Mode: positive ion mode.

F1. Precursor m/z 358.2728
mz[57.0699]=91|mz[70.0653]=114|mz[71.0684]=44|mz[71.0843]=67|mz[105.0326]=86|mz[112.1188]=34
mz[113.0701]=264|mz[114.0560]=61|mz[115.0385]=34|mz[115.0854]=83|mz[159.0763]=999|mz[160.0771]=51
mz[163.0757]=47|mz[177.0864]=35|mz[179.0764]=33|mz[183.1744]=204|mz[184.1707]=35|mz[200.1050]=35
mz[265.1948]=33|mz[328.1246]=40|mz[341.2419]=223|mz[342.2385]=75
Likely formula C18H35N3O4 ([M+H]+, ion C18H36N3O4+). Class: Carboxylic acids and derivatives. tR 7.0 min.
Ranked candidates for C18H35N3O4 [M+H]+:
0.13 Citrulline-C12:0, CCCCCCCCCCCC(=O)NC(CCCNC(N)=O)C(=O)O (in silico)
0.87 none of these
Annotated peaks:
57.0699 C4H9+
70.0653 C4H8N+
71.0843 C5H11+
105.0326 C7H5O+
113.0701 C5H9N2O+
115.0854 C5H11N2O+
159.0763 C6H11N2O3+
163.0757 C10H11O2+
183.1744 C12H23O+
341.2419 C18H33N2O4+ (NH3 lost)
342.2385 C17H32N3O4+ (CH4 lost)

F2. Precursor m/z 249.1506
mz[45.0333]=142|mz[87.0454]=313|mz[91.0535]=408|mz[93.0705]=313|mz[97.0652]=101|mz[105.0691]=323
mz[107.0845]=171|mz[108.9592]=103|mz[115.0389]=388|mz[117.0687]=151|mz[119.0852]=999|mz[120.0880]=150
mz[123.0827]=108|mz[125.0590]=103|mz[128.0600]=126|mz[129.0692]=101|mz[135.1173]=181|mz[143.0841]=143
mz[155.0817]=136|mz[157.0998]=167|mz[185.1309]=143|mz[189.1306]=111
Ion formula C15H21O3+; adduct and structure open. tR 7.2 min.
Annotated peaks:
45.0333 C2H5O+
91.0535 C7H7+
93.0705 C7H9+
97.0652 C6H9O+
105.0691 C8H9+
107.0845 C8H11+
115.0389 C5H7O3+
117.0687 C9H9+
119.0852 C9H11+
125.0590 C7H9O2+
129.0692 C10H9+
135.1173 C10H15+
143.0841 C11H11+
157.0998 C12H13+ (C3H8O3 lost)
185.1309 C14H17+ (CH2O2 + H2O lost)

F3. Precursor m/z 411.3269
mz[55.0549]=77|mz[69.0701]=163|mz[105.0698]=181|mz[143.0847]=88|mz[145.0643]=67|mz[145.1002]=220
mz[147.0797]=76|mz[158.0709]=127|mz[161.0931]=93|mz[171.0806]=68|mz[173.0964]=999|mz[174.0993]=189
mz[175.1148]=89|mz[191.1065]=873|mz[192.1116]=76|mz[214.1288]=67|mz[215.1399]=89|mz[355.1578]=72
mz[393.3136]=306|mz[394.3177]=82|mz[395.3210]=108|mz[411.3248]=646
Ion formula C28H43O2+; adduct and structure open. Class: Steroids and steroid derivatives. tR 7.4 min.
Annotated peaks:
55.0549 C4H7+
69.0701 C5H9+
105.0698 C8H9+
143.0847 C11H11+
145.0643 C10H9O+
145.1002 C11H13+
147.0797 C10H11O+
171.0806 C12H11O+
173.0964 C12H13O+
191.1065 C12H15O2+
393.3136 C28H41O+ (H2O lost)
411.3248 C28H43O2+ (precursor)

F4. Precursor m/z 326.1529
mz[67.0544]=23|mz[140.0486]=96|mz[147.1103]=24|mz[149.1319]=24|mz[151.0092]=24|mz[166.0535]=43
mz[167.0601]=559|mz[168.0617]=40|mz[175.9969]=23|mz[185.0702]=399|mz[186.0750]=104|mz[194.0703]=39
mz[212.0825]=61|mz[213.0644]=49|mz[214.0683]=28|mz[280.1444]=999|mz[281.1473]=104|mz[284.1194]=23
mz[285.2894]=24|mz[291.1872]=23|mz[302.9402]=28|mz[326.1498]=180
Likely formula C18H19N3O3 ([M+H]+, ion C18H20N3O3+). tR 7.5 min.
Ranked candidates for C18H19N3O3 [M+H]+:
0.12 CCC(C)C(NC(=O)c1cc2c(cn1)[nH]c1ccccc12)C(=O)O
0.09 CCC(C)C(NC(=O)c1nccc2c1[nH]c1ccccc12)C(=O)O (in silico)
0.05 CC(C)CC(NC(=O)c1cc2c(cn1)[nH]c1ccccc12)C(=O)O
0.74 none of these
Annotated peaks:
140.0486 C10H6N+
167.0601 C11H7N2+
185.0702 C11H9N2O+
213.0644 C12H9N2O2+
280.1444 C17H18N3O+ (CH2O2 lost)
326.1498 C18H20N3O3+ (precursor)

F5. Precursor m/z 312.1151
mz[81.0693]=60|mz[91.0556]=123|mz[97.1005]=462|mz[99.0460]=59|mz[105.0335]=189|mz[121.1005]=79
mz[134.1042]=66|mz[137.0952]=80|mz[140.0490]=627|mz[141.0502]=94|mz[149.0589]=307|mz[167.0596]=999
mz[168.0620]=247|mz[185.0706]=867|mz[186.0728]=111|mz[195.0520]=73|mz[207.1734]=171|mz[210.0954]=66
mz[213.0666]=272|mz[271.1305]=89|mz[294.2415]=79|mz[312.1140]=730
Likely formula C20H13N3O ([M+H]+, ion C20H14N3O+). tR 7.7 min.
Ranked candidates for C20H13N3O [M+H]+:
0.18 (1H-Indol-3-yl)(9H-pyrido[3,4-b]indol-1-yl)methanone, O=C(c1c[nH]c2ccccc12)c1nccc2c1[nH]c1ccccc12
0.82 none of these
Annotated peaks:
105.0335 C7H5O+
140.0490 C10H6N+
149.0589 C7H7N3O+•
167.0596 C11H7N2+
185.0706 C11H9N2O+
312.1140 C20H14N3O+ (precursor)

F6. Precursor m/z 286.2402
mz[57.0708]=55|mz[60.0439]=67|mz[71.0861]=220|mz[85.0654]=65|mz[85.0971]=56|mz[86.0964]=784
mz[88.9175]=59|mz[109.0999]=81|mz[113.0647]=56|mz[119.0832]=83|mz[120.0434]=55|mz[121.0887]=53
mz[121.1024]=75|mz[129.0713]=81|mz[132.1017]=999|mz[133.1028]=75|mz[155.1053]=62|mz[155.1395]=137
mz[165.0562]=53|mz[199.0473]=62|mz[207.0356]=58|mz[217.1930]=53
Likely formula C16H31NO3 ([M+H]+, ion C16H32NO3+). Class: Carboxylic acids and derivatives. tR 8.0 min.
Ranked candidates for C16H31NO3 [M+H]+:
0.31 Leu-C10:0, CCCCCCCCCC(=O)NC(CC(C)C)C(=O)O
0.05 2-(decanoylamino)hexanoic acid, CCCCCCCCCC(=O)NC(CCCC)C(=O)O
0.64 none of these
Annotated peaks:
57.0708 C4H9+
60.0439 C2H6NO+
71.0861 C5H11+
85.0654 C5H9O+
86.0964 C5H12N+
109.0999 C8H13+
132.1017 C6H14NO2+
155.1053 C9H15O2+

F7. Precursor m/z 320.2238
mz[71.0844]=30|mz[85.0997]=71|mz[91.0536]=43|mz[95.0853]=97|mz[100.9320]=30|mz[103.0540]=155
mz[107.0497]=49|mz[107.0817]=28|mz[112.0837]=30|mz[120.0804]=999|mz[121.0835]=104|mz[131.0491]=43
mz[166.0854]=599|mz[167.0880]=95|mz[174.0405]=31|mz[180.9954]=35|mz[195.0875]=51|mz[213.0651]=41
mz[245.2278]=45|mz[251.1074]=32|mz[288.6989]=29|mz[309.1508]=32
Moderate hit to Phe-C10:0, CCCCCCCCCC(=O)NC(Cc1ccccc1)C(=O)O; C19H29NO3 as [M+H]+. The formula is firmer than the structure. tR 8.1 min.
Annotated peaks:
95.0853 C7H11+
103.0540 C8H7+
107.0497 C7H7O+
120.0804 C8H10N+
131.0491 C9H7O+
166.0854 C9H12NO2+

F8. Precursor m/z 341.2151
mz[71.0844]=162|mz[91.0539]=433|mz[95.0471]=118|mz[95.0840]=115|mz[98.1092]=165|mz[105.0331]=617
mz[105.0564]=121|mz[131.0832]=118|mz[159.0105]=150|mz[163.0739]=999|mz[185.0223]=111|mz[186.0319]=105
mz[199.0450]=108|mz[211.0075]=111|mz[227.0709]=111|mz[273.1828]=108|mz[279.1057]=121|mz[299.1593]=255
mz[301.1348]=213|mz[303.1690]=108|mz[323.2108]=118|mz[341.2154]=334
Ion formula C22H29O3+; adduct and structure open. tR 8.5 min.
Annotated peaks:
71.0844 C5H11+
91.0539 C7H7+
105.0331 C7H5O+
163.0739 C10H11O2+
227.0709 C14H11O3+
273.1828 C18H25O2+ (C4H4O lost)

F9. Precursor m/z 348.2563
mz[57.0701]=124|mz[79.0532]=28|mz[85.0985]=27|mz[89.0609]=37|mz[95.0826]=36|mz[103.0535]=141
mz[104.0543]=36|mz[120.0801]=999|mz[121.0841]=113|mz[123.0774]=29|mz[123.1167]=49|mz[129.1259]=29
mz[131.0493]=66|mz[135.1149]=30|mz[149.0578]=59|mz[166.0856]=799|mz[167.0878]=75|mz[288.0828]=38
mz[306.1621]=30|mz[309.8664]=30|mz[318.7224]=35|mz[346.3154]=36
Ion formula C21H34NO3+; adduct and structure open. Class: Carboxylic acids and derivatives. tR 9.4 min.
Annotated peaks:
57.0701 C4H9+
103.0535 C8H7+
120.0801 C8H10N+
123.1167 C9H15+
131.0493 C9H7O+
166.0856 C9H12NO2+

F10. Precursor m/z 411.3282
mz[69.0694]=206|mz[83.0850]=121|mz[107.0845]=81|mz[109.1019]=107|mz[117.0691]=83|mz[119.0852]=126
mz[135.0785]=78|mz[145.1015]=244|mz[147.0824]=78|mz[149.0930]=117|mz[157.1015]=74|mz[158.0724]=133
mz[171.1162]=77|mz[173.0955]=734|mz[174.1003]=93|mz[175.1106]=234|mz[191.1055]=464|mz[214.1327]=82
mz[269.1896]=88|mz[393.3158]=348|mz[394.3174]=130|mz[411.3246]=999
Ion formula C28H43O2+; adduct and structure open. Class: Steroids and steroid derivatives. tR 9.5 min.
Annotated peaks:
69.0694 C5H9+
83.0850 C6H11+
107.0845 C8H11+
109.1019 C8H13+
117.0691 C9H9+
119.0852 C9H11+
145.1015 C11H13+
157.1015 C12H13+
158.0724 C11H10O+•
171.1162 C13H15+
173.0955 C12H13O+
175.1106 C12H15O+
191.1055 C12H15O2+
269.1896 C19H25O+
393.3158 C28H41O+ (H2O lost)
411.3246 C28H43O2+ (precursor)

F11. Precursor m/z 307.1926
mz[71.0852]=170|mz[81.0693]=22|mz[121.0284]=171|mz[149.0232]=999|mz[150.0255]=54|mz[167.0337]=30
Likely formula C18H26O4 ([M+H]+, ion C18H27O4+). Class: Benzene and substituted derivatives. tR 9.8 min.
Annotated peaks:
71.0852 C5H11+
121.0284 C7H5O2+
149.0232 C8H5O3+

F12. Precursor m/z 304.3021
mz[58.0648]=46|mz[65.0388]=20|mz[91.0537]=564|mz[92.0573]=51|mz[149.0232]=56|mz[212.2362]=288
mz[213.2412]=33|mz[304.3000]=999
Benzododecinium, CCCCCCCCCCCC[N+](C)(C)Cc1ccccc1 or a close isomer (C21H38N, [M]+). Class: Benzene and substituted derivatives. tR 9.9 min.
Ranked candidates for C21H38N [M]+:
0.94 Benzododecinium, CCCCCCCCCCCC[N+](C)(C)Cc1ccccc1
0.06 none of these
Annotated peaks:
58.0648 C3H8N+
91.0537 C7H7+
212.2362 C14H30N+ (C7H8 lost)
304.3000 C21H38N+ (precursor)

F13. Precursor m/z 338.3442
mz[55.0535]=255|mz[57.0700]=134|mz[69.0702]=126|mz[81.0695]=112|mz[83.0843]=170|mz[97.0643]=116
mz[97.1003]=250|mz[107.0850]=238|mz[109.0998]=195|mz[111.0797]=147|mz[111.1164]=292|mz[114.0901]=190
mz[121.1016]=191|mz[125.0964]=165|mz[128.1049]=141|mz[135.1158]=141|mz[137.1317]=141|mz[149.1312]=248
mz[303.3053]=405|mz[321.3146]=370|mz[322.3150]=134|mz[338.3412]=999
Likely formula C22H43NO ([M+H]+, ion C22H44NO+). Class: Fatty Acyls. tR 10.6 min.
Annotated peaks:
55.0535 C4H7+
57.0700 C4H9+
69.0702 C5H9+
81.0695 C6H9+
83.0843 C6H11+
97.0643 C6H9O+
97.1003 C7H13+
107.0850 C8H11+
109.0998 C8H13+
111.0797 C7H11O+
111.1164 C8H15+
114.0901 C6H12NO+
121.1016 C9H13+
125.0964 C8H13O+
135.1158 C10H15+
137.1317 C10H17+
149.1312 C11H17+
303.3053 C22H39+ (H2O + NH3 lost)
321.3146 C22H41O+ (NH3 lost)
338.3412 C22H44NO+ (precursor)

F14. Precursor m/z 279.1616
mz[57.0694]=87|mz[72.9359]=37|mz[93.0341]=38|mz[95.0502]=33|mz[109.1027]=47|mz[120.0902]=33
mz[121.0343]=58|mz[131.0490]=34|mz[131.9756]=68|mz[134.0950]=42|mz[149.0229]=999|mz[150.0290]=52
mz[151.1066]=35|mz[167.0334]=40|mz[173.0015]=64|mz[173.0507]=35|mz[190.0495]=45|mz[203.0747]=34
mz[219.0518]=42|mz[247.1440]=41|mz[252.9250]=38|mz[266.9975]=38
Likely formula C16H22O4 ([M+H]+, ion C16H23O4+). Class: Benzene and substituted derivatives. tR 11.1 min.
Ranked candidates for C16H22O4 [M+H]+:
0.17 Octyl hydrogen phthalate, CCCCCCCCOC(=O)c1ccccc1C(=O)O
0.04 Diisobutyl phthalate, CC(C)COC(=O)c1ccccc1C(=O)OCC(C)C
0.79 none of these
Annotated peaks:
57.0694 C4H9+
149.0229 C8H5O3+

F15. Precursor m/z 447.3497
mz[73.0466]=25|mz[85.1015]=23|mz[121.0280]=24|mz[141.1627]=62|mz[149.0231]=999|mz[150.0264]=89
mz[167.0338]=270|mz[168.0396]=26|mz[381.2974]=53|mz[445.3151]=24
Likely formula C28H46O4 ([M+H]+, ion C28H47O4+). tR 11.8 min.
Ranked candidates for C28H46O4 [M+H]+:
0.07 bis(3-ethyl-2-methylheptan-2-yl) benzene-1,2-dicarboxylate, CCCCC(CC)C(C)(C)OC(=O)c1ccccc1C(=O)OC(C)(C)C(CC)CCCC
0.06 bis(2-propylheptyl) benzene-1,2-dicarboxylate, CCCCCC(CCC)COC(=O)c1ccccc1C(=O)OCC(CCC)CCCCC
0.05 CC(CCC(=O)OC(C)(C)C)C1CCC2C3C(O)CC4CC(=O)CCC4(C)C3CCC12C
0.82 none of these
Annotated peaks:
141.1627 C10H21+
149.0231 C8H5O3+
167.0338 C8H7O4+
381.2974 C23H41O4+ (C5H6 lost)

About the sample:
MS platform: Xevo G2 Q-Tof
Treatment: alanine
Run type: medium control
Project: Stachybotrys at
Keywords: spirolactans
MassIVE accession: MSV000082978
